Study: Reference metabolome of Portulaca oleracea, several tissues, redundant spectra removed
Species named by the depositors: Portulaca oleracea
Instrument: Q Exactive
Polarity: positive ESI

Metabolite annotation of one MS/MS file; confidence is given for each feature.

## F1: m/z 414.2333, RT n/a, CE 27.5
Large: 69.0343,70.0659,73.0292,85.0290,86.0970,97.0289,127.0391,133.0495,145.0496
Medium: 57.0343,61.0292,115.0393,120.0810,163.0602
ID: The ion is C17H36NO10+. Class: Fatty Acyls. (p = 1.00).
Fragment ions: 57.0343 C3H5O+; 61.0292 C2H5O2+; 69.0343 C4H5O+; 73.0292 C3H5O2+; 85.0290 C4H5O2+; 97.0289 C5H5O2+; 115.0393 C5H7O3+; 127.0391 C6H7O3+; 133.0495 C5H9O4+; 145.0496 C6H9O4+; 163.0602 C6H11O5+

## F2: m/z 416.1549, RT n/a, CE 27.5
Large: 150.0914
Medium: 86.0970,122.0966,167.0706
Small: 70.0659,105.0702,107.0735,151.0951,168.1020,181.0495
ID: Formula only (level 4): ion C18H26NO10+; adduct uncertain.
Fragment ions: 150.0914 C9H12NO+; 167.0706 C9H11O3+

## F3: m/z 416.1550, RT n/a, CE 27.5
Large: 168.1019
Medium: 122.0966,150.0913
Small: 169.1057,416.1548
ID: The ion is best explained as C18H26NO10+.
Fragment ions: 150.0913 C9H12NO+; 168.1019 C9H14NO2+; 416.1548 C18H26NO10+ precursor

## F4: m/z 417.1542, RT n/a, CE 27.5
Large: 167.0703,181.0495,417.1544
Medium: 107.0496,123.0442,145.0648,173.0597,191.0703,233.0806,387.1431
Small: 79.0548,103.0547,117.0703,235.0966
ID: The ion is C22H25O8+. (p = 0.99).
Fragment ions: 79.0548 C6H7+; 107.0496 C7H7O+; 117.0703 C9H9+; 123.0442 C7H7O2+; 145.0648 C10H9O+; 167.0703 C9H11O3+; 173.0597 C11H9O2+; 181.0495 C9H9O4+; 191.0703 C11H11O3+; 233.0806 C13H13O4+; 387.1431 C21H23O7+; 417.1544 C22H25O8+ precursor
Candidates for C22H26O9 [M+H-H2O]+, with the chance of each: 0.34 Ciwujiatone, COc1cc(C(=O)C2COC(c3cc(OC)c(O)c(OC)c3)C2CO)cc(OC)c1O; 0.66 not listed

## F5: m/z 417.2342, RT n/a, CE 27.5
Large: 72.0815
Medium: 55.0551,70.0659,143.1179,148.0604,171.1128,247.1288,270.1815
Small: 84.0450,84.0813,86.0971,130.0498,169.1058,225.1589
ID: C18H33N4O7+; most likely C18H32N4O7 as [M+H]+. No structure assigned. Class: Polypeptides. (p = 0.98).
Fragment ions: 55.0551 C4H7+; 70.0659 C4H8N+; 72.0815 C4H10N+; 84.0450 C4H6NO+; 86.0971 C5H12N+; 143.1179 C7H15N2O+; 148.0604 C5H10NO4+; 171.1128 C8H15N2O2+; 247.1288 C10H19N2O5+; 270.1815 C13H24N3O3+
Candidates for C18H32N4O7 [M+H]+, with the chance of each: 0.10 CC(C)CC(NC(=O)CN)C(=O)NC(C(=O)NC(CCC(=O)O)C(=O)O)C(C)C (in silico); 0.03 CCC(C)C(NC(=O)CN)C(=O)NC(C(=O)NC(CCC(=O)O)C(=O)O)C(C)C (in silico); 0.87 not listed

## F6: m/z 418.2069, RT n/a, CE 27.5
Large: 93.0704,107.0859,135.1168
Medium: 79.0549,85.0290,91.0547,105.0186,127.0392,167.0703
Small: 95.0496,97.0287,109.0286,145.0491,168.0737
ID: C19H32NO9+; most likely C19H28O9 as [M+NH4]+. No structure assigned. Class: Prenol lipids. (p = 0.97).
Fragment ions: 79.0549 C6H7+; 85.0290 C4H5O2+; 91.0547 C7H7+; 93.0704 C7H9+; 95.0496 C6H7O+; 97.0287 C5H5O2+; 105.0186 C3H5O4+; 107.0859 C8H11+; 109.0286 C6H5O2+; 127.0392 C6H7O3+; 135.1168 C10H15+; 145.0491 C6H9O4+; 167.0703 C9H11O3+

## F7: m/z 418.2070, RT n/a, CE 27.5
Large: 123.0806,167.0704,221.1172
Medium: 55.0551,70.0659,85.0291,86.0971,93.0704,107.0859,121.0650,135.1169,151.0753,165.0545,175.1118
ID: C19H32NO9+; most likely C19H28O9 as [M+NH4]+. No structure assigned. (p = 0.99).
Fragment ions: 55.0551 C4H7+; 85.0291 C4H5O2+; 93.0704 C7H9+; 107.0859 C8H11+; 121.0650 C8H9O+; 123.0806 C8H11O+; 135.1169 C10H15+; 151.0753 C9H11O2+; 165.0545 C9H9O3+; 167.0704 C9H11O3+; 175.1118 C12H15O+; 221.1172 C13H17O3+

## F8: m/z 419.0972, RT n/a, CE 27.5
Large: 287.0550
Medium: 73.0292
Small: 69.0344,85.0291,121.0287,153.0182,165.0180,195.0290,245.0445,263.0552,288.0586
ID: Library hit: Kaempferol-3-O-arabinoside; C20H18O10; [M+H]+; O=c1c(OC2OCC(O)C(O)C2O)c(-c2ccc(O)cc2)oc2cc(O)cc(O)c12. The isomer Juglanin (O=c1c(OC2OC(CO)C(O)C2O)c(-c2ccc(O)cc2)oc2cc(O)cc(O)c12) fits about as well. (Phenylpropanoids and polyketides / Flavonoids).
Fragment ions: 73.0292 C3H5O2+; 121.0287 C7H5O2+; 153.0182 C7H5O4+; 165.0180 C8H5O4+; 287.0550 C15H11O6+

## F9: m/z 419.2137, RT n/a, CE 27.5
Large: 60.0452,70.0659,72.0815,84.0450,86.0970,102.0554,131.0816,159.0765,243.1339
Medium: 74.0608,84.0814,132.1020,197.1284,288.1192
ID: C17H31N4O8+; most likely C17H30N4O8 as [M+H]+. No structure assigned. (p = 0.97).
Fragment ions: 60.0452 C2H6NO+; 70.0659 C4H8N+; 72.0815 C4H10N+; 74.0608 C3H8NO+; 84.0450 C4H6NO+; 84.0814 C5H10N+; 86.0970 C5H12N+; 102.0554 C4H8NO2+; 131.0816 C5H11N2O2+; 132.1020 C6H14NO2+; 159.0765 C6H11N2O3+; 197.1284 C10H17N2O2+; 243.1339 C11H19N2O4+; 288.1192 C11H18N3O6+

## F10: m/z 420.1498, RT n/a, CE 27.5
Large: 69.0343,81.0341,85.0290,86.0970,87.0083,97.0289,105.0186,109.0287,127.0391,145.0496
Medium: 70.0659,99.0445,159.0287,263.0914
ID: The ion is C17H26NO11+. (p = 1.00).
Fragment ions: 69.0343 C4H5O+; 81.0341 C5H5O+; 85.0290 C4H5O2+; 87.0083 C3H3O3+; 97.0289 C5H5O2+; 99.0445 C5H7O2+; 105.0186 C3H5O4+; 109.0287 C6H5O2+; 127.0391 C6H7O3+; 145.0496 C6H9O4+; 159.0287 C6H7O5+; 263.0914 C14H15O5+

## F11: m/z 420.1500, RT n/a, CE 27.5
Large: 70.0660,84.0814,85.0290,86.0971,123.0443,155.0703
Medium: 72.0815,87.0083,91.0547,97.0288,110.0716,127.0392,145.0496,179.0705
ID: The ion is C17H26NO11+. Class: Organooxygen compounds. (p = 1.00).
Fragment ions: 85.0290 C4H5O2+; 87.0083 C3H3O3+; 91.0547 C7H7+; 97.0288 C5H5O2+; 123.0443 C7H7O2+; 127.0392 C6H7O3+; 145.0496 C6H9O4+; 155.0703 C8H11O3+; 179.0705 C10H11O3+

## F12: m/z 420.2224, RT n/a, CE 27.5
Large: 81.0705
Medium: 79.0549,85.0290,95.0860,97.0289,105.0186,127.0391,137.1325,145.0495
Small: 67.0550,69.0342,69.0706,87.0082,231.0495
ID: C19H34NO9+; most likely C19H30O9 as [M+NH4]+. No structure assigned. (p = 0.98).
Fragment ions: 67.0550 C5H7+; 69.0706 C5H9+; 79.0549 C6H7+; 81.0705 C6H9+; 85.0290 C4H5O2+; 95.0860 C7H11+; 97.0289 C5H5O2+; 105.0186 C3H5O4+; 127.0391 C6H7O3+; 137.1325 C10H17+; 145.0495 C6H9O4+
Candidates for C19H30O9 [M+NH4]+, with the chance of each: 0.44 C=CC(C)(CCC=C(C)C)OC1OC(COC(=O)CC(=O)O)C(O)C(O)C1O; 0.33 CC(C)=CCCC(C)=CCOC1OC(COC(=O)CC(=O)O)C(O)C(O)C1O; 0.23 not listed

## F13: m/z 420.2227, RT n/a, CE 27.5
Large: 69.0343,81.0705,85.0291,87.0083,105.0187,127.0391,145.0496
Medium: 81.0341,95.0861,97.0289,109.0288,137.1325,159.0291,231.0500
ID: C19H34NO9+; most likely C19H30O9 as [M+NH4]+. No structure assigned. (p = 0.96).
Fragment ions: 69.0343 C4H5O+; 81.0341 C5H5O+; 81.0705 C6H9+; 85.0291 C4H5O2+; 87.0083 C3H3O3+; 95.0861 C7H11+; 97.0289 C5H5O2+; 105.0187 C3H5O4+; 109.0288 C6H5O2+; 127.0391 C6H7O3+; 137.1325 C10H17+; 145.0496 C6H9O4+; 159.0291 C6H7O5+; 231.0500 C9H11O7+
Candidates for C19H30O9 [M+NH4]+, with the chance of each: 0.19 CC(C)=CCCC(C)=CCOC1OC(COC(=O)CC(=O)O)C(O)C(O)C1O; 0.16 C=CC(C)(CCC=C(C)C)OC1OC(COC(=O)CC(=O)O)C(O)C(O)C1O; 0.65 not listed

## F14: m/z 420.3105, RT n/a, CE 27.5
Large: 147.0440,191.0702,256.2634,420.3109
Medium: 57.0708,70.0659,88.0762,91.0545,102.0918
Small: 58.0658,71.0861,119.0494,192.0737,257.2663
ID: Best ion formula, uncertain: C25H42NO4+. (p = 0.68).
Fragment ions: 57.0708 C4H9+; 70.0659 C4H8N+; 88.0762 C4H10NO+; 91.0545 C7H7+; 102.0918 C5H12NO+; 147.0440 C9H7O2+; 191.0702 C11H11O3+; 256.2634 C16H34NO+; 420.3109 C25H42NO4+ precursor

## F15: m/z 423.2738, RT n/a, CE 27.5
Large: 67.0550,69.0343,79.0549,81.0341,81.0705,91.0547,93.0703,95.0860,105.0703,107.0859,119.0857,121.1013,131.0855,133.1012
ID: The ion is C24H39O6+. (p = 0.99).
Fragment ions: 67.0550 C5H7+; 69.0343 C4H5O+; 79.0549 C6H7+; 81.0341 C5H5O+; 81.0705 C6H9+; 91.0547 C7H7+; 93.0703 C7H9+; 95.0860 C7H11+; 105.0703 C8H9+; 107.0859 C8H11+; 119.0857 C9H11+; 121.1013 C9H13+; 131.0855 C10H11+; 133.1012 C10H13+

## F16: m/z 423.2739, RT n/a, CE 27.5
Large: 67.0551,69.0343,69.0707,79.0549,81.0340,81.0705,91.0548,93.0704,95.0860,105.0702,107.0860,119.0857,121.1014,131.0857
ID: The ion is C24H39O6+. (p = 0.99).
Fragment ions: 67.0551 C5H7+; 69.0343 C4H5O+; 69.0707 C5H9+; 79.0549 C6H7+; 81.0340 C5H5O+; 81.0705 C6H9+; 91.0548 C7H7+; 93.0704 C7H9+; 95.0860 C7H11+; 105.0702 C8H9+; 107.0860 C8H11+; 119.0857 C9H11+; 121.1014 C9H13+; 131.0857 C10H11+

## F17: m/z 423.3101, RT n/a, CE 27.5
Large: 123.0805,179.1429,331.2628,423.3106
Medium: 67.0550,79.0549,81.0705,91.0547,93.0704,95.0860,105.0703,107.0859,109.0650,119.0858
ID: Level 3: related to MG 18:3, with +C4H6O (+70.0419 Da). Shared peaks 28, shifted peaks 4. Likely C25H42O5, observed as [M+H]+. The formula is firmer than the structure.
Fragment ions: 67.0550 C5H7+; 79.0549 C6H7+; 81.0705 C6H9+; 91.0547 C7H7+; 93.0704 C7H9+; 95.0860 C7H11+; 105.0703 C8H9+; 107.0859 C8H11+; 119.0858 C9H11+; 179.1429 C12H19O+; 331.2628 C22H35O2+; 423.3106 C25H43O5+ precursor

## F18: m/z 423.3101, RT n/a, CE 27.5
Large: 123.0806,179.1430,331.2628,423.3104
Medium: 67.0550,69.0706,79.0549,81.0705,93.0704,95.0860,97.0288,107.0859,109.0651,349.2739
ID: C25H43O5+; most likely C25H42O5 as [M+H]+. No structure assigned. (p = 0.82).
Fragment ions: 67.0550 C5H7+; 69.0706 C5H9+; 79.0549 C6H7+; 81.0705 C6H9+; 93.0704 C7H9+; 95.0860 C7H11+; 97.0288 C5H5O2+; 107.0859 C8H11+; 109.0651 C7H9O+; 123.0806 C8H11O+; 179.1430 C12H19O+; 331.2628 C22H35O2+; 349.2739 C22H37O3+; 423.3104 C25H43O5+ precursor
Candidates for C25H42O5 [M+H]+, with the chance of each: 0.16 CCCCCc1oc(C=CCCCCCCCCC(=O)OCC(O)CO)c(C)c1C (in silico); 0.84 not listed

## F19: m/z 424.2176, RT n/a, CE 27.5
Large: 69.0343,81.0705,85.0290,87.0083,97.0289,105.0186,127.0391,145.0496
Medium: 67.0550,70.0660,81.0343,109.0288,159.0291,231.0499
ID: C18H34NO10+; most likely C18H30O10 as [M+NH4]+. No structure assigned. (p = 0.98).
Fragment ions: 67.0550 C5H7+; 69.0343 C4H5O+; 81.0343 C5H5O+; 81.0705 C6H9+; 85.0290 C4H5O2+; 87.0083 C3H3O3+; 97.0289 C5H5O2+; 105.0186 C3H5O4+; 109.0288 C6H5O2+; 127.0391 C6H7O3+; 145.0496 C6H9O4+; 159.0291 C6H7O5+; 231.0499 C9H11O7+

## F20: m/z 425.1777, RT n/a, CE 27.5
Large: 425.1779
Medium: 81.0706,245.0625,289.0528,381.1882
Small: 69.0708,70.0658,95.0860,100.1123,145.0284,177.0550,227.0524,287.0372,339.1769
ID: C19H30NaO9+; most likely C19H30O9 as [M+Na]+. No structure assigned. (p = 0.94).
Fragment ions: 69.0708 C5H9+; 81.0706 C6H9+; 95.0860 C7H11+; 145.0284 C9H5O2+; 177.0550 C10H9O3+; 227.0524 C8H12NaO6+; 287.0372 C9H12NaO9+; 289.0528 C9H14NaO9+; 381.1882 C18H30NaO7+; 425.1779 C19H30NaO9+ precursor
Candidates for C19H30O9 [M+Na]+, with the chance of each: 0.40 C=CC(C)(CCC=C(C)C)OC1OC(COC(=O)CC(=O)O)C(O)C(O)C1O; 0.19 CC(C)=CCCC(C)=CCOC1OC(COC(=O)CC(=O)O)C(O)C(O)C1O; 0.41 not listed

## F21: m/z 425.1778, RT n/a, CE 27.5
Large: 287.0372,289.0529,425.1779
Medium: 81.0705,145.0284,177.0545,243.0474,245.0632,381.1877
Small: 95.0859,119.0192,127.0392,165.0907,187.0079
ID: C19H30NaO9+; most likely C19H30O9 as [M+Na]+. No structure assigned. (p = 0.95).
Fragment ions: 81.0705 C6H9+; 145.0284 C9H5O2+; 177.0545 C10H9O3+; 243.0474 C8H12NaO7+; 245.0632 C8H14NaO7+; 287.0372 C9H12NaO9+; 289.0529 C9H14NaO9+; 425.1779 C19H30NaO9+ precursor
Candidates for C19H30O9 [M+Na]+, with the chance of each: 0.49 C=CC(C)(CCC=C(C)C)OC1OC(COC(=O)CC(=O)O)C(O)C(O)C1O; 0.18 CC(C)=CCCC(C)=CCOC1OC(COC(=O)CC(=O)O)C(O)C(O)C1O; 0.33 not listed

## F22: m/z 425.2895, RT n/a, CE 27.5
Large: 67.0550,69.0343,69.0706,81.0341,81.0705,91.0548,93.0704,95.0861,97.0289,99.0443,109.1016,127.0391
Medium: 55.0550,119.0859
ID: The ion is C24H41O6+. (p = 1.00).
Fragment ions: 55.0550 C4H7+; 67.0550 C5H7+; 69.0343 C4H5O+; 69.0706 C5H9+; 81.0341 C5H5O+; 81.0705 C6H9+; 91.0548 C7H7+; 93.0704 C7H9+; 95.0861 C7H11+; 97.0289 C5H5O2+; 99.0443 C5H7O2+; 109.1016 C8H13+; 119.0859 C9H11+; 127.0391 C6H7O3+

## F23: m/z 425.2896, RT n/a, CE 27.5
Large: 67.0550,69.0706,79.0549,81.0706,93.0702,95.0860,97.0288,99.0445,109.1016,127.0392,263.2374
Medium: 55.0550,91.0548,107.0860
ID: The ion is C24H41O6+. (p = 1.00).
Fragment ions: 55.0550 C4H7+; 67.0550 C5H7+; 69.0706 C5H9+; 79.0549 C6H7+; 81.0706 C6H9+; 91.0548 C7H7+; 93.0702 C7H9+; 95.0860 C7H11+; 97.0288 C5H5O2+; 99.0445 C5H7O2+; 107.0860 C8H11+; 109.1016 C8H13+; 127.0392 C6H7O3+; 263.2374 C18H31O+

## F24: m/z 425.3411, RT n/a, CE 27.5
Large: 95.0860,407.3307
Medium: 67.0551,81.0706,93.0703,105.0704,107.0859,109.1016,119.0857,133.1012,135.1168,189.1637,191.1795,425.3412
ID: The ion is C29H45O2+. (p = 1.00).
Fragment ions: 67.0551 C5H7+; 81.0706 C6H9+; 93.0703 C7H9+; 95.0860 C7H11+; 105.0704 C8H9+; 107.0859 C8H11+; 109.1016 C8H13+; 119.0857 C9H11+; 133.1012 C10H13+; 135.1168 C10H15+; 189.1637 C14H21+; 191.1795 C14H23+; 407.3307 C29H43O+; 425.3412 C29H45O2+ precursor

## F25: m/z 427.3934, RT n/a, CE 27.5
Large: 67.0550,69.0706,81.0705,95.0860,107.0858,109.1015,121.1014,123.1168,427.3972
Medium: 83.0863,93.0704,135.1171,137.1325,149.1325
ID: C30H51O+; most likely C30H50O as [M+H]+. No structure assigned. (p = 0.93).
Fragment ions: 67.0550 C5H7+; 69.0706 C5H9+; 81.0705 C6H9+; 83.0863 C6H11+; 93.0704 C7H9+; 95.0860 C7H11+; 107.0858 C8H11+; 109.1015 C8H13+; 121.1014 C9H13+; 123.1168 C9H15+; 135.1171 C10H15+; 137.1325 C10H17+; 149.1325 C11H17+; 427.3972 C30H51O+ precursor
Candidates for C30H50O [M+H]+, with the chance of each: 0.48 Friedelin, CC1C(=O)CCC2C1(C)CCC1C2(C)CCC2(C)C3CC(C)(C)CCC3(C)CCC12C; 0.08 Germanicol, CC1(C)C=C2C3CCC4C5(C)CCC(O)C(C)(C)C5CCC4(C)C3(C)CCC2(C)CC1; 0.05 CC1C(=O)CCC2C1(C)CCC1(C)C3(C)CCC4(C)CCC(C)(C)CC4C3CCC21C; 0.03 CC1CC(C)(C)CC2C1CCC1(C)C3CCC4(C)C(C)C(=O)CCC4C3(C)CCC21C; 0.36 not listed

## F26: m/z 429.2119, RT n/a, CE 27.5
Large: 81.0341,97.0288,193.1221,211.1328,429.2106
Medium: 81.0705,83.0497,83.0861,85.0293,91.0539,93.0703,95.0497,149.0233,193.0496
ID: The ion is C21H33O9+. (p = 0.99).
Fragment ions: 81.0341 C5H5O+; 81.0705 C6H9+; 83.0497 C5H7O+; 83.0861 C6H11+; 85.0293 C4H5O2+; 91.0539 C7H7+; 93.0703 C7H9+; 95.0497 C6H7O+; 97.0288 C5H5O2+; 149.0233 C8H5O3+; 193.0496 C10H9O4+; 193.1221 C12H17O2+; 211.1328 C12H19O3+; 429.2106 C21H33O9+ precursor

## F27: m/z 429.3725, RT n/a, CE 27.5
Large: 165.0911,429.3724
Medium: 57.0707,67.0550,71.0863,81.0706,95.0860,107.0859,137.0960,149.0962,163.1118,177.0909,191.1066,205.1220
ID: The ion is C29H49O2+. Class: Prenol lipids. (p = 0.98).
Fragment ions: 57.0707 C4H9+; 67.0550 C5H7+; 71.0863 C5H11+; 81.0706 C6H9+; 95.0860 C7H11+; 107.0859 C8H11+; 137.0960 C9H13O+; 149.0962 C10H13O+; 163.1118 C11H15O+; 165.0911 C10H13O2+; 177.0909 C11H13O2+; 191.1066 C12H15O2+; 205.1220 C13H17O2+; 429.3724 C29H49O2+ precursor

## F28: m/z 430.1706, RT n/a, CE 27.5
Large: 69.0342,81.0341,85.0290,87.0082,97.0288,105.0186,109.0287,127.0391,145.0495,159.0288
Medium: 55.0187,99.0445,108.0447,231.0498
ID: C19H28NO10+; most likely C19H24O10 as [M+NH4]+. No structure assigned. (p = 0.97).
Fragment ions: 55.0187 C3H3O+; 69.0342 C4H5O+; 81.0341 C5H5O+; 85.0290 C4H5O2+; 87.0082 C3H3O3+; 97.0288 C5H5O2+; 99.0445 C5H7O2+; 105.0186 C3H5O4+; 109.0287 C6H5O2+; 127.0391 C6H7O3+; 145.0495 C6H9O4+; 159.0288 C6H7O5+; 231.0498 C9H11O7+
Candidates for C19H24O10 [M+NH4]+, with the chance of each: 0.26 C=CCc1ccc(OC2OC(COC(=O)CC(=O)O)C(O)C(O)C2O)c(OC)c1; 0.74 not listed

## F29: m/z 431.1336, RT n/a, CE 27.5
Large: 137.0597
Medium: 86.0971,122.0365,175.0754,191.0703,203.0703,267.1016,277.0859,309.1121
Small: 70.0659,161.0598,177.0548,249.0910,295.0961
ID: C22H23O9+ fits the precursor and fragments; [M+H]+ of C22H22O9. Structure not assigned.
Fragment ions: 137.0597 C8H9O2+; 161.0598 C10H9O2+; 175.0754 C11H11O2+; 191.0703 C11H11O3+; 203.0703 C12H11O3+; 249.0910 C17H13O2+; 267.1016 C17H15O3+; 277.0859 C18H13O3+; 295.0961 C18H15O4+; 309.1121 C19H17O4+

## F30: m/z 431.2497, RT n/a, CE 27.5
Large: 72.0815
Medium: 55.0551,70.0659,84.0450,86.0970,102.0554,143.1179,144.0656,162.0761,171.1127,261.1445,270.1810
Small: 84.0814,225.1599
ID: C19H35N4O7+; most likely C19H34N4O7 as [M+H]+. No structure assigned. (p = 0.97).
Fragment ions: 55.0551 C4H7+; 70.0659 C4H8N+; 72.0815 C4H10N+; 84.0450 C4H6NO+; 84.0814 C5H10N+; 86.0970 C5H12N+; 102.0554 C4H8NO2+; 143.1179 C7H15N2O+; 144.0656 C6H10NO3+; 162.0761 C6H12NO4+; 171.1127 C8H15N2O2+; 225.1599 C12H21N2O2+; 261.1445 C11H21N2O5+; 270.1810 C13H24N3O3+
